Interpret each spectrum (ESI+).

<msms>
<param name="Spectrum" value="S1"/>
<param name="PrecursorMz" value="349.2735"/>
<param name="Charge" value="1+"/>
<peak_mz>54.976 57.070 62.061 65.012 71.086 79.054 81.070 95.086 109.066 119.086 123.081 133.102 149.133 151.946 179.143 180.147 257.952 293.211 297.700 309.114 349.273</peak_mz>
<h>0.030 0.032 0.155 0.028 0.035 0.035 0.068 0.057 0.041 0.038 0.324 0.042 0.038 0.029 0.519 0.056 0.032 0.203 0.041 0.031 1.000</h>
<ann>"" "C4H9+" "" "" "C5H11+" "C6H7+" "C6H9+" "C7H11+" "C7H9O+" "C9H11+" "C8H11O+" "C10H13+" "C11H17+" "" "C12H19O+" "" "" "C18H29O3+ (C4H8 lost)" "" "" "precursor"</ann>
</msms>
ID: Composition C22H37O3+; not identified further. Confidence 0.97. RT 419 s.
Ranked candidates for C22H36O3 [M+H]+: 0.42 12,15-Epoxy-13,14-dimethyleicosa-10,12,14-trienoic acid, CCCCCc1oc(C=CCCCCCCCCC(=O)O)c(C)c1C | 0.58 something else

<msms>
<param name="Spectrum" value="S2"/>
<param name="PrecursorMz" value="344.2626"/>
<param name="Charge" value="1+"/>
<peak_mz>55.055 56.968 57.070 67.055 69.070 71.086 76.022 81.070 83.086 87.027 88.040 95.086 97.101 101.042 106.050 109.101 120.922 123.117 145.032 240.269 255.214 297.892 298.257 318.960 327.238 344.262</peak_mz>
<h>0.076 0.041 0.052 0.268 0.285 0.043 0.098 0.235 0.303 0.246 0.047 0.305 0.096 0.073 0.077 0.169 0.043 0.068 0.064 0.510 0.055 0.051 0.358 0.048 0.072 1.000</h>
<ann>"C4H7+" "" "C4H9+" "C5H7+" "C5H9+" "C5H11+" "C2H6NS+" "C6H9+" "C6H11+" "C4H7S+" "C3H6NO2+" "C7H11+" "C7H13+" "C5H9S+" "" "C8H13+" "" "C9H15+" "C6H9O2S+" "C16H34N+" "C16H31S+ (C3H7NO2 lost)" "" "C18H36NS+ (CH2O2 lost)" "" "" "precursor"</ann>
</msms>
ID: Likely formula C19H37NO2S ([M+H]+, ion C19H38NO2S+). Confidence 0.95. RT 420 s.
Ranked candidates for C19H37NO2S [M+H]+: 0.21 CCCCCCCCCCCCCCCC1NC(C(=O)O)CS1 (in silico) | 0.79 something else

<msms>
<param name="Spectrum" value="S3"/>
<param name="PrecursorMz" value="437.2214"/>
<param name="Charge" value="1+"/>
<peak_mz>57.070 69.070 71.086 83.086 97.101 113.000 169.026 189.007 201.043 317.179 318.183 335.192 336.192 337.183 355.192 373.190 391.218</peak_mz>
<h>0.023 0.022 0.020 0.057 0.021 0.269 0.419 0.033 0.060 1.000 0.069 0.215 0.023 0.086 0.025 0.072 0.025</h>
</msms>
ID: Unassigned. RT 419 s.

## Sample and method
Organism: Mus musculus
MS platform: Q Exactive
Run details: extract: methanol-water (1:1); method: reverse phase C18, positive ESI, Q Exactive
Dataset: ABX 3D Mouse Plates 1-16
